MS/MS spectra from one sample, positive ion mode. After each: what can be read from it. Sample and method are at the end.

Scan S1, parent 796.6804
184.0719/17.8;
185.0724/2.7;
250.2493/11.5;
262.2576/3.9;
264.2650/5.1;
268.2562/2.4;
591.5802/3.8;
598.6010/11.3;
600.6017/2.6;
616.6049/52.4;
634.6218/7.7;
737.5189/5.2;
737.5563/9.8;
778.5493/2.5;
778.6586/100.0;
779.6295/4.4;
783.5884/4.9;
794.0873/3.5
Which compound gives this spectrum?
Unassigned. RT 7.8 min.

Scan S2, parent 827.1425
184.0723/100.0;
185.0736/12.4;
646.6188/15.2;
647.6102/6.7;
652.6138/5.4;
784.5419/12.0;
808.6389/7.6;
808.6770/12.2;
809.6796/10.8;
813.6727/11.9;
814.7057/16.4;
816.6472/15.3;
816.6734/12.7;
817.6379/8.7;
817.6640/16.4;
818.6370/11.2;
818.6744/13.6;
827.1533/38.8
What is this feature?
Unknown. RT 7.8 min.

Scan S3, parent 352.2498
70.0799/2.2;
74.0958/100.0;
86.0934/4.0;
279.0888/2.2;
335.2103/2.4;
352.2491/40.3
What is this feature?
The ion is C20H34NO4+. RT 7.9 min.
Peaks: m/z 74.0958 C4H12N+; m/z 352.2491 C20H34NO4+ (precursor)

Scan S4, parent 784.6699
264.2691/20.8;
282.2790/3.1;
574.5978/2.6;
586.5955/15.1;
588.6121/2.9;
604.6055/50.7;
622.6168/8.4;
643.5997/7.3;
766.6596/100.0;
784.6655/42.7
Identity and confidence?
Ion C46H90NO8+, likely [M+H]+ of C46H89NO8; structure open. Class: Sphingolipids. RT 8.0 min.
Peaks: m/z 264.2691 C18H34N+; m/z 604.6055 C40H78NO2+; m/z 622.6168 C40H80NO3+; m/z 643.5997 C43H79O3+; m/z 766.6596 C46H88NO7+ (H2O lost); m/z 784.6655 C46H90NO8+ (precursor)

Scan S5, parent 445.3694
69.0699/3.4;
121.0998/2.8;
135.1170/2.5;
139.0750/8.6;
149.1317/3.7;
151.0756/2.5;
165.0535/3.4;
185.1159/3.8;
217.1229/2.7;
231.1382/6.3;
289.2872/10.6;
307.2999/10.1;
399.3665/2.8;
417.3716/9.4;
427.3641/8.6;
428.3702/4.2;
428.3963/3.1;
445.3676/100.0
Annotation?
The ion is C29H49O3+. May be an in-source fragment. RT 8.0 min.
Peaks: m/z 69.0699 C5H9+; m/z 121.0998 C9H13+; m/z 135.1170 C10H15+; m/z 139.0750 C8H11O2+; m/z 149.1317 C11H17+; m/z 151.0756 C9H11O2+; m/z 165.0535 C9H9O3+; m/z 185.1159 C10H17O3+; m/z 217.1229 C14H17O2+; m/z 231.1382 C15H19O2+; m/z 289.2872 C21H37+; m/z 307.2999 C21H39O+; m/z 417.3716 C28H49O2+ (CO lost); m/z 445.3676 C29H49O3+ (precursor)

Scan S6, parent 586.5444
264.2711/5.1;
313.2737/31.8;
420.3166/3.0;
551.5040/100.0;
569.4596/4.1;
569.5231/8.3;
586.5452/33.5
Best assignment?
Level 3: DG 16:0_16:0 | C35H68O5 | [M+NH4]+. RT 8.0 min.
Peaks: m/z 313.2737 C19H37O3+; m/z 551.5040 C35H67O4+ (H2O + NH3 lost); m/z 586.5452 C35H72NO5+ (precursor)

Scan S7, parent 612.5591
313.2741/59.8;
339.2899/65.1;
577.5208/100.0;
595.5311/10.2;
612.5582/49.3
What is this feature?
Head-group and chain ions give diacylglycerol: DG 16:0_18:1, C37H70O5, [M+NH4]+. Chain lengths come from the fragments; sn-positions and double-bond positions are open. RT 8.0 min.
Peaks: m/z 313.2741 C19H37O3+; m/z 339.2899 C21H39O3+; m/z 577.5208 C37H69O4+ (H2O + NH3 lost); m/z 595.5311 C37H71O5+ (NH3 lost); m/z 612.5582 C37H74NO5+ (precursor)

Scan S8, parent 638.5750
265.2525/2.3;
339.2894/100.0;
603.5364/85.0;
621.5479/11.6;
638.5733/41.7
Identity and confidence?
Fragments are those of a diacylglycerol. Mass fits DG 18:1_18:1, C39H72O5, as [M+NH4]+. RT 8.1 min.
Peaks: m/z 339.2894 C21H39O3+; m/z 603.5364 C39H71O4+ (H2O + NH3 lost); m/z 621.5479 C39H73O5+ (NH3 lost); m/z 638.5733 C39H76NO5+ (precursor)

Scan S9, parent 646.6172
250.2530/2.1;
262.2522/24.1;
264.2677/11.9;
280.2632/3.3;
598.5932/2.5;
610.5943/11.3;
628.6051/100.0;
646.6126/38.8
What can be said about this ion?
Ion C42H80NO3+, likely [M+H]+ of C42H79NO3; structure open. Class: Sphingolipids. RT 8.2 min.
Peaks: m/z 262.2522 C18H32N+; m/z 264.2677 C18H34N+; m/z 610.5943 C42H76NO+ (2 H2O lost); m/z 628.6051 C42H78NO2+ (H2O lost); m/z 646.6126 C42H80NO3+ (precursor)

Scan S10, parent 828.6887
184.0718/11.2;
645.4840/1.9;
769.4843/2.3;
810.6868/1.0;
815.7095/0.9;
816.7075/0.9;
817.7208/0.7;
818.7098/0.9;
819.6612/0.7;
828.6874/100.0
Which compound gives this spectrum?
Lipid: PC O-40:2 (C48H94NO7P, [M+H]+). RT 8.2 min.
Peaks: m/z 184.0718 C5H15NO4P+; m/z 645.4840 C36H70O7P+; m/z 828.6874 C48H95NO7P+ (precursor)

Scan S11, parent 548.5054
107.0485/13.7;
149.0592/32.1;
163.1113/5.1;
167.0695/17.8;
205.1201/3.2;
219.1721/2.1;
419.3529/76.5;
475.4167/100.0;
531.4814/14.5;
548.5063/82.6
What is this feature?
The ion is C35H66NO3+. Class: Fatty Acyls. RT 8.2 min.
Peaks: m/z 107.0485 C7H7O+; m/z 149.0592 C9H9O2+; m/z 163.1113 C11H15O+; m/z 167.0695 C9H11O3+; m/z 419.3529 C27H47O3+; m/z 475.4167 C31H55O3+ (C4H11N lost); m/z 548.5063 C35H66NO3+ (precursor)

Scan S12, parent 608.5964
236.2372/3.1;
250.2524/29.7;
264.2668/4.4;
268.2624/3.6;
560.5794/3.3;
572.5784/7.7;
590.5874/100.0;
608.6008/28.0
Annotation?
Ion C39H78NO3+, likely [M+H]+ of C39H77NO3; structure open. Class: Sphingolipids. RT 8.3 min.
Peaks: m/z 250.2524 C17H32N+; m/z 264.2668 C18H34N+; m/z 572.5784 C39H74NO+ (2 H2O lost); m/z 590.5874 C39H76NO2+ (H2O lost); m/z 608.6008 C39H78NO3+ (precursor)

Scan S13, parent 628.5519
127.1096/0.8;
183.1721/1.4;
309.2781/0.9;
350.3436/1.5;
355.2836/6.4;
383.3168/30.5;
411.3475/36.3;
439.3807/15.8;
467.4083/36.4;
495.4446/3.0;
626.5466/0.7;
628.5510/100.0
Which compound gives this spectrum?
triacylglycerol; TG 34:0; C37H70O6; [M+NH4]+. RT 8.3 min.
Peaks: m/z 350.3436 C23H44NO+; m/z 355.2836 C21H39O4+; m/z 383.3168 C23H43O4+; m/z 411.3475 C25H47O4+; m/z 467.4083 C29H55O4+; m/z 628.5510 C37H74NO6+ (precursor)

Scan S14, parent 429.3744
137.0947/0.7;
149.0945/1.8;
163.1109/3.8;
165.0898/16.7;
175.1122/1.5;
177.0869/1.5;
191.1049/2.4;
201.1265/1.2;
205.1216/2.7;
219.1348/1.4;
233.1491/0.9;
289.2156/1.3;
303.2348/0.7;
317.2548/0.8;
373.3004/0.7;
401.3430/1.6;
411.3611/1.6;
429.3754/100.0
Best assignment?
The ion is C29H49O2+. Class: Prenol lipids. RT 8.4 min.
Peaks: m/z 137.0947 C9H13O+; m/z 149.0945 C10H13O+; m/z 163.1109 C11H15O+; m/z 165.0898 C10H13O2+; m/z 175.1122 C12H15O+; m/z 191.1049 C12H15O2+; m/z 201.1265 C14H17O+; m/z 205.1216 C13H17O2+; m/z 289.2156 C19H29O2+; m/z 401.3430 C27H45O2+ (C2H4 lost); m/z 411.3611 C29H47O+ (H2O lost); m/z 429.3754 C29H49O2+ (precursor)

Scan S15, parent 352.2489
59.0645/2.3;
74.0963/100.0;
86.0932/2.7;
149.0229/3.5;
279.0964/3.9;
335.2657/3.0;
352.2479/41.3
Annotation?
The ion is C20H34NO4+. RT 8.5 min.
Peaks: m/z 74.0963 C4H12N+; m/z 352.2479 C20H34NO4+ (precursor)

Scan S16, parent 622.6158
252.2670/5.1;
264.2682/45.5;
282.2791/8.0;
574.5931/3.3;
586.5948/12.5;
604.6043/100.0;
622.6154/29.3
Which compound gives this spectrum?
ceramide; Cer 18:1;O2/22:0; C40H79NO3; [M+H]+. RT 8.5 min.
Peaks: m/z 252.2670 C17H34N+; m/z 264.2682 C18H34N+; m/z 282.2791 C18H36NO+; m/z 586.5948 C40H76NO+ (2 H2O lost); m/z 604.6043 C40H78NO2+ (H2O lost); m/z 622.6154 C40H80NO3+ (precursor)

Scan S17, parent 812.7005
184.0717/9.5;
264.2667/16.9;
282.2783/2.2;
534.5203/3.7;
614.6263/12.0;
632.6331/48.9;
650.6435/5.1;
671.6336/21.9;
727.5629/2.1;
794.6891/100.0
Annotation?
Ion C48H94NO8+, likely [M+H]+ of C48H93NO8; structure open. Class: Sphingolipids. RT 8.5 min.
Peaks: m/z 264.2667 C18H34N+; m/z 614.6263 C42H80NO+; m/z 632.6331 C42H82NO2+; m/z 650.6435 C42H84NO3+; m/z 671.6336 C45H83O3+; m/z 794.6891 C48H92NO7+ (H2O lost)

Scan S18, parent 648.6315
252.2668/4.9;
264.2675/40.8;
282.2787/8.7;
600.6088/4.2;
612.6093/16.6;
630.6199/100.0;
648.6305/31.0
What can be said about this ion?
Fragments are those of a ceramide. Mass fits Cer 18:1;O2/24:1, C42H81NO3, as [M+H]+. Double-bond positions are not determined. RT 8.5 min.
Peaks: m/z 252.2668 C17H34N+; m/z 264.2675 C18H34N+; m/z 282.2787 C18H36NO+; m/z 600.6088 C41H78NO+ (CH4O2 lost); m/z 612.6093 C42H78NO+ (2 H2O lost); m/z 630.6199 C42H80NO2+ (H2O lost); m/z 648.6305 C42H82NO3+ (precursor)

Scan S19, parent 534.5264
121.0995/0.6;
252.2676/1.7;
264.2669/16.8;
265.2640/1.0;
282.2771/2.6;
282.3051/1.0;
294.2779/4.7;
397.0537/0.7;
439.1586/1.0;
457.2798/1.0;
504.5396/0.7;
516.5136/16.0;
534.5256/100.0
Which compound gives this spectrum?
Fragments are those of a ceramide. Mass fits Cer 18:1;O2/17:0, C35H69NO3, as [M+H-H2O]+. RT 8.6 min.
Peaks: m/z 252.2676 C17H34N+; m/z 264.2669 C18H34N+; m/z 282.2771 C18H36NO+; m/z 294.2779 C19H36NO+; m/z 516.5136 C35H66NO+ (H2O lost); m/z 534.5256 C35H68NO2+ (precursor)

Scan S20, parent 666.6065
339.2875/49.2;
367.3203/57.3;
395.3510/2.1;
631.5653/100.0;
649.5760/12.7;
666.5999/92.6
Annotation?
Fragments are those of a diacylglycerol. Mass fits DG 18:1_20:1, C41H76O5, as [M+NH4]+. RT 8.6 min.
Peaks: m/z 339.2875 C21H39O3+; m/z 367.3203 C23H43O3+; m/z 631.5653 C41H75O4+ (H2O + NH3 lost); m/z 649.5760 C41H77O5+ (NH3 lost); m/z 666.5999 C41H80NO5+ (precursor)

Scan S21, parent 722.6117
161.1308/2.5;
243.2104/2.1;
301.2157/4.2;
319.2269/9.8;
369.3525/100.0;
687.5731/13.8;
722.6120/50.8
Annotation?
[M+NH4]+ of CE 20:4;O2, C47H76O4. RT 8.6 min.
Peaks: m/z 301.2157 C20H29O2+; m/z 319.2269 C20H31O3+; m/z 369.3525 C27H45+; m/z 687.5731 C47H75O3+ (H2O + NH3 lost); m/z 722.6120 C47H80NO4+ (precursor)

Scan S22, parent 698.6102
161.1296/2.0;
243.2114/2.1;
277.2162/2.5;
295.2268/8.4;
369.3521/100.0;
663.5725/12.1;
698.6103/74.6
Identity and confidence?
Ion C45H80NO4+, likely [M+NH4]+ of C45H76O4; structure open. Class: Steroids and steroid derivatives. RT 8.6 min.
Peaks: m/z 295.2268 C18H31O3+; m/z 369.3521 C27H45+; m/z 663.5725 C45H75O3+ (H2O + NH3 lost); m/z 698.6103 C45H80NO4+ (precursor)

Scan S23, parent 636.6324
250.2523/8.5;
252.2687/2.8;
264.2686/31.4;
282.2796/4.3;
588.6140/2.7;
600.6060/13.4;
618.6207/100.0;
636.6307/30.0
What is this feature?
Head-group and chain ions give ceramide: Cer 18:1;O2/23:0, C41H81NO3, [M+H]+. RT 8.8 min.
Peaks: m/z 250.2523 C17H32N+; m/z 264.2686 C18H34N+; m/z 282.2796 C18H36NO+; m/z 600.6060 C41H78NO+ (2 H2O lost); m/z 618.6207 C41H80NO2+ (H2O lost); m/z 636.6307 C41H82NO3+ (precursor)

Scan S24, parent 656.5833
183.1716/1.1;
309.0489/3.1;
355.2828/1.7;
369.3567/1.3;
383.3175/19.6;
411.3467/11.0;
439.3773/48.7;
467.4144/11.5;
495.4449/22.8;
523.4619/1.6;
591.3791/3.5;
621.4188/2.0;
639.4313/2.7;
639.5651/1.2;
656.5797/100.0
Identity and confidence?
Lipid: TG 36:0 (C39H74O6, [M+NH4]+). RT 8.8 min.
Peaks: m/z 383.3175 C23H43O4+; m/z 411.3467 C25H47O4+; m/z 439.3773 C27H51O4+; m/z 656.5797 C39H78NO6+ (precursor)

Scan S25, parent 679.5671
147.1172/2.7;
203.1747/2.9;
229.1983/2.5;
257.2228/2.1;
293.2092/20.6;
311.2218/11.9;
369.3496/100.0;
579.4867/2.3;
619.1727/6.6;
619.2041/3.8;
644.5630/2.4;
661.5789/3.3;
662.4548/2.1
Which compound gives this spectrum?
The ion is C45H75O4+. Class: Steroids and steroid derivatives. RT 8.8 min.
Peaks: m/z 293.2092 C18H29O3+; m/z 311.2218 C18H31O4+; m/z 369.3496 C27H45+

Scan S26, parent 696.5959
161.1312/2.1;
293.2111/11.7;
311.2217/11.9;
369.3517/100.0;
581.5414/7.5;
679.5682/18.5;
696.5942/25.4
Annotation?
Ion C45H78NO4+, likely [M+NH4]+ of C45H74O4; structure open. Class: Steroids and steroid derivatives. RT 8.8 min.
Peaks: m/z 293.2111 C18H29O3+; m/z 311.2217 C18H31O4+; m/z 369.3517 C27H45+; m/z 679.5682 C45H75O4+ (NH3 lost); m/z 696.5942 C45H78NO4+ (precursor)

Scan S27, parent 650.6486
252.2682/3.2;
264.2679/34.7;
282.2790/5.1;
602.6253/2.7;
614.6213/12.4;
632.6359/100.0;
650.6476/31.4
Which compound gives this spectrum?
Head-group and chain ions give ceramide: Cer 18:1;O2/24:0, C42H83NO3, [M+H]+. RT 8.9 min.
Peaks: m/z 264.2679 C18H34N+; m/z 282.2790 C18H36NO+; m/z 614.6213 C42H80NO+ (2 H2O lost); m/z 632.6359 C42H82NO2+ (H2O lost); m/z 650.6476 C42H84NO3+ (precursor)

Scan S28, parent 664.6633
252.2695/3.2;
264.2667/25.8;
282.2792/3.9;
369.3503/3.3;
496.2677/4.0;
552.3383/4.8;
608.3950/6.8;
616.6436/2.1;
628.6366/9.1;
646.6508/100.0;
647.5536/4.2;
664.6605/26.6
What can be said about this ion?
Ion C43H86NO3+, likely [M+H]+ of C43H85NO3; structure open. Class: Sphingolipids. RT 9.2 min.
Peaks: m/z 264.2667 C18H34N+; m/z 628.6366 C43H82NO+ (2 H2O lost); m/z 646.6508 C43H84NO2+ (H2O lost); m/z 664.6605 C43H86NO3+ (precursor)

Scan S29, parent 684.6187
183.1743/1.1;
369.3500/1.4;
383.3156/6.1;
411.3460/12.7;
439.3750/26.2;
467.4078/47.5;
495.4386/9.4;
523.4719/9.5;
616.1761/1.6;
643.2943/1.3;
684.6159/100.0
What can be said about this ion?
[M+NH4]+ of TG 38:0, C41H78O6 (rule-based lipid annotation). RT 9.2 min.
Peaks: m/z 383.3156 C23H43O4+; m/z 411.3460 C25H47O4+; m/z 439.3750 C27H51O4+; m/z 467.4078 C29H55O4+; m/z 495.4386 C31H59O4+; m/z 523.4719 C33H63O4+; m/z 684.6159 C41H82NO6+ (precursor)

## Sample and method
Source: Mus musculus
Study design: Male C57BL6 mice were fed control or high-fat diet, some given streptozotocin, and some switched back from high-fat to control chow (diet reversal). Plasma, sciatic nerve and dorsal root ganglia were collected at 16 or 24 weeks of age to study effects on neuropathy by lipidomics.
Strain: C57BL/6
Treatment: high-fat diet plus streptozotocin, diet reversed to control
Time: 24 weeks of age
Material: plasma
Data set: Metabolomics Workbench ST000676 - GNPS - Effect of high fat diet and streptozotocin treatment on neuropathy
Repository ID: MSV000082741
